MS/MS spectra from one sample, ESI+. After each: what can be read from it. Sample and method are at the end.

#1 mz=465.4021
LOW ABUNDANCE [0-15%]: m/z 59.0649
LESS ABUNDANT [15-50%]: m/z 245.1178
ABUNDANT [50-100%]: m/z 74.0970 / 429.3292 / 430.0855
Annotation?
Unknown. RT = 4.7 min

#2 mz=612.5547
LOW ABUNDANCE [0-15%]: m/z 595.5283 [C37H71O5+ loss of NH3]
LESS ABUNDANT [15-50%]: m/z 612.5547 [precursor]
ABUNDANT [50-100%]: m/z 313.2733 [C19H37O3+] / 339.2892 [C21H39O3+] / 577.5175 [C37H69O4+ loss of H2O + NH3]
Identity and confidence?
[M+NH4]+ of DG 16:0_18:1, C37H70O5 (rule-based lipid annotation). RT = 7.9 min

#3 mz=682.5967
LOW ABUNDANCE [0-15%]: m/z 383.3135 [C23H43O4+] / 409.3301 [C25H45O4+] / 411.3475 [C25H47O4+] / 521.4578 [C33H61O4+]
LESS ABUNDANT [15-50%]: m/z 437.3622 [C27H49O4+] / 439.3769 [C27H51O4+] / 467.4089 [C29H55O4+] / 493.4248 [C31H57O4+]
ABUNDANT [50-100%]: m/z 465.3930 [C29H53O4+] / 682.5967 [precursor]
Which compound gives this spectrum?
Level 3: TG 38:1 | C41H76O6 | [M+NH4]+. RT = 8.7 min

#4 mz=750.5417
LOW ABUNDANCE [0-15%]: m/z 203.1801 [C15H23+] / 292.2995 [C20H38N+] / 364.2614 / 387.2887 [C25H39O3+] / 484.2801 [C25H43NO6P+] / 732.5316 [C43H75NO6P+ loss of H2O]
LESS ABUNDANT [15-50%]: m/z 361.2737 [C23H37O3+] / 390.2762 [C20H41NO4P+] / 609.5206
ABUNDANT [50-100%]: m/z 750.5410 [precursor]
Annotation?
Likely formula C43H76NO7P ([M+H]+, ion C43H77NO7P+). Likely class: Glycerophospholipids. Estimated probability 0.99. RT = 6.8 min

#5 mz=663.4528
LOW ABUNDANCE [0-15%]: m/z 327.0806 / 383.1398 [C22H24O4P+] / 439.2025 [C26H32O4P+]
LESS ABUNDANT [15-50%]: m/z 495.2654 [C30H40O4P+] / 551.3276 [C34H48O4P+] / 607.3905 [C38H56O4P+ loss of C4H8]
ABUNDANT [50-100%]: m/z 663.4509 [precursor]
Best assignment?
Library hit: Tris(2,4-di-tert-butylphenyl)phosphate; C42H63O4P; [M+H]+; CC(C)(C)c1ccc(OP(=O)(Oc2ccc(C(C)(C)C)cc2C(C)(C)C)Oc2ccc(C(C)(C)C)cc2C(C)(C)C)c(C(C)(C)C)c1. Class: Organic phosphoric acids and derivatives. RT = 7.6 min

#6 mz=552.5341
LOW ABUNDANCE [0-15%]: m/z 462.2980
LESS ABUNDANT [15-50%]: m/z 282.2814
ABUNDANT [50-100%]: m/z 264.2696 [C18H34N+] / 534.5254 [C35H68NO2+ loss of H2O] / 552.5287 [precursor]
Annotation?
Cer 18:1;O2/17:0, C35H69NO3, [M+H]+; ceramide by its class-specific fragments. RT = 7.8 min

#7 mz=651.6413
LOW ABUNDANCE [0-15%]: m/z 282.2773 [C18H36NO+] / 516.5139
LESS ABUNDANT [15-50%]: m/z 264.2677 [C18H34N+] / 552.5304 / 651.6367 [precursor]
ABUNDANT [50-100%]: m/z 534.5233 [C35H68NO2+]
What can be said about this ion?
[M+NH4]+ of Cer 41:2;O2, C41H79NO3. Estimated probability 0.91. RT = 7.1 min

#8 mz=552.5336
LOW ABUNDANCE [0-15%]: m/z 252.2685 [C17H34N+] / 504.5115 [C34H66NO+ loss of CH4O2]
LESS ABUNDANT [15-50%]: m/z 282.2794 [C18H36NO+] / 516.5142 [C35H66NO+ loss of 2 H2O] / 552.5345 [precursor]
ABUNDANT [50-100%]: m/z 264.2686 [C18H34N+] / 534.5239 [C35H68NO2+ loss of H2O]
Which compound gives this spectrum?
[M+H]+ of Cer 18:1;O2/17:0, C35H69NO3 (rule-based lipid annotation). May be an in-source fragment of scan 7. RT = 7.1 min

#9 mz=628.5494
LESS ABUNDANT [15-50%]: m/z 439.3779 [C27H51O4+]
ABUNDANT [50-100%]: m/z 411.3470 [C25H47O4+] / 628.5488 [precursor]
Best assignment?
triacylglycerol; TG 34:0; C37H70O6; [M+NH4]+. RT = 8.2 min

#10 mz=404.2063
LOW ABUNDANCE [0-15%]: m/z 93.0712 / 129.0555 [C6H9O3+] / 147.0655 [C6H11O4+]
LESS ABUNDANT [15-50%]: m/z 105.0713 / 121.0656 [C8H9O+] / 267.1227 [C14H19O5+] / 404.2062 [precursor]
ABUNDANT [50-100%]: m/z 387.1800 [C22H27O6+ loss of NH3]
Identity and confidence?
Likely formula C22H26O6 ([M+NH4]+, ion C22H30NO6+). Estimated probability 0.99. RT = 0.4 min.
Structure candidates for C22H26O6 [M+NH4]+, most likely first: 0.47 Cc1ccc(C2OC3COC(c4ccc(C)cc4)OC3C(C(O)CO)O2)cc1; 0.06 Cc1cccc(C2OC3COC(c4cccc(C)c4)OC3C(C(O)CO)O2)c1; 0.05 Cc1ccccc1C1OC2COC(c3ccccc3C)OC2C(C(O)CO)O1; 0.04 Cc1ccc(C2OCC(C3OC(c4ccc(C)cc4)OC3C(O)CO)O2)cc1; 0.38 not listed

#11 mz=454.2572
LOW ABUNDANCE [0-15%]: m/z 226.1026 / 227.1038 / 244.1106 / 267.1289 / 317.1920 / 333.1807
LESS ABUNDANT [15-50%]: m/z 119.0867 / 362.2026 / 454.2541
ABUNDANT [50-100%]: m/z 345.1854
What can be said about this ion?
No annotation. RT = 1.2 min

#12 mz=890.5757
LOW ABUNDANCE [0-15%]: m/z 327.2886 [C20H39O3+] / 890.5709 [precursor]
LESS ABUNDANT [15-50%]: m/z 873.5437 [C46H82O13P+ loss of NH3]
ABUNDANT [50-100%]: m/z 613.5157 [C40H69O4+]
What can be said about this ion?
Likely formula C46H81O13P ([M+NH4]+, ion C46H85NO13P+). Likely class: Glycerophospholipids. Estimated probability 0.99. RT = 5.4 min

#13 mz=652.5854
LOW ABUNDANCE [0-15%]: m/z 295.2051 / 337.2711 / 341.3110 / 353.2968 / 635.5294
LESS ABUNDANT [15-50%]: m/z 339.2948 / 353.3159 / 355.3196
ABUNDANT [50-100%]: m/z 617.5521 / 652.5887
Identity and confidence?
Unassigned. RT = 8.3 min

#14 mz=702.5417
LOW ABUNDANCE [0-15%]: m/z 266.2837 [C18H36N+] / 279.2682 [C19H35O+] / 313.2745 [C19H37O3+] / 462.2976 [C23H45NO6P+]
LESS ABUNDANT [15-50%]: m/z 364.2611 / 561.5224 [C37H69O3+]
ABUNDANT [50-100%]: m/z 339.2899 [C21H39O3+] / 702.5410 [precursor]
What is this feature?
Likely formula C39H76NO7P ([M+H]+, ion C39H77NO7P+). Likely class: Glycerophospholipids. Estimated probability 1.00. RT = 7.1 min

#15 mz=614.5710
LOW ABUNDANCE [0-15%]: m/z 327.2889 [C20H39O3+] / 597.5436 [C37H73O5+ loss of NH3]
LESS ABUNDANT [15-50%]: m/z 313.2732 [C19H37O3+] / 341.3051 [C21H41O3+] / 614.5682 [precursor]
ABUNDANT [50-100%]: m/z 579.5330 [C37H71O4+ loss of H2O + NH3]
What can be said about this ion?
diacylglycerol; DG 16:0_18:0; C37H72O5; [M+NH4]+. RT = 8.3 min

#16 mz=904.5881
LOW ABUNDANCE [0-15%]: m/z 341.3049 [C21H41O3+] / 887.5637 [C47H84O13P+ loss of NH3] / 904.5886 [precursor]
ABUNDANT [50-100%]: m/z 627.5330 [C41H71O4+]
Best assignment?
Likely formula C47H83O13P ([M+NH4]+, ion C47H87NO13P+). Likely class: Glycerophospholipids. Estimated probability 0.99. RT = 5.7 min

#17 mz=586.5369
LOW ABUNDANCE [0-15%]: m/z 586.5374 [precursor]
LESS ABUNDANT [15-50%]: m/z 313.2732 [C19H37O3+]
ABUNDANT [50-100%]: m/z 551.5020 [C35H67O4+ loss of H2O + NH3]
Identity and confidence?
Lipid: DG 16:0_16:0 (C35H68O5, [M+NH4]+). RT = 7.9 min

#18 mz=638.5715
LOW ABUNDANCE [0-15%]: m/z 621.5402
LESS ABUNDANT [15-50%]: m/z 638.5675 [precursor]
ABUNDANT [50-100%]: m/z 339.2886 [C21H39O3+] / 603.5314 [C39H71O4+ loss of H2O + NH3]
Annotation?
Fragments are those of a diacylglycerol. Mass fits DG 18:1_18:1, C39H72O5, as [M+NH4]+. RT = 8.0 min

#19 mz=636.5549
LESS ABUNDANT [15-50%]: m/z 619.5262 [C39H71O5+ loss of NH3]
ABUNDANT [50-100%]: m/z 337.2730 [C21H37O3+] / 339.2895 [C21H39O3+] / 601.5181 [C39H69O4+ loss of H2O + NH3] / 636.5533 [precursor]
Annotation?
Head-group and chain ions give diacylglycerol: DG 18:1_18:2, C39H70O5, [M+NH4]+. Double-bond positions are not determined. RT = 7.6 min

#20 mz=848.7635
LOW ABUNDANCE [0-15%]: m/z 551.4999 [C35H67O4+] / 556.8000 / 603.5377 [C39H71O4+] / 770.7417 [C51H96NO3+ loss of C2H6O3] / 831.7819
LESS ABUNDANT [15-50%]: m/z 549.4852 [C35H65O4+] / 575.5004 [C37H67O4+] / 577.5166 [C37H69O4+]
ABUNDANT [50-100%]: m/z 848.7672 [precursor]
Annotation?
Level 3: TG 50:2 | C53H98O6 | [M+NH4]+. RT = 0.1 min

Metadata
Species: Homo sapiens
Treatment: before acute exercise
Method: QTOF positive mode
Material: subcutaneous adipose tissue
Dataset: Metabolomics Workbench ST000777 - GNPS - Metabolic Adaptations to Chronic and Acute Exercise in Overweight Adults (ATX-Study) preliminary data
Keywords: Metabolomics Workbench, ST000777, MS analysis
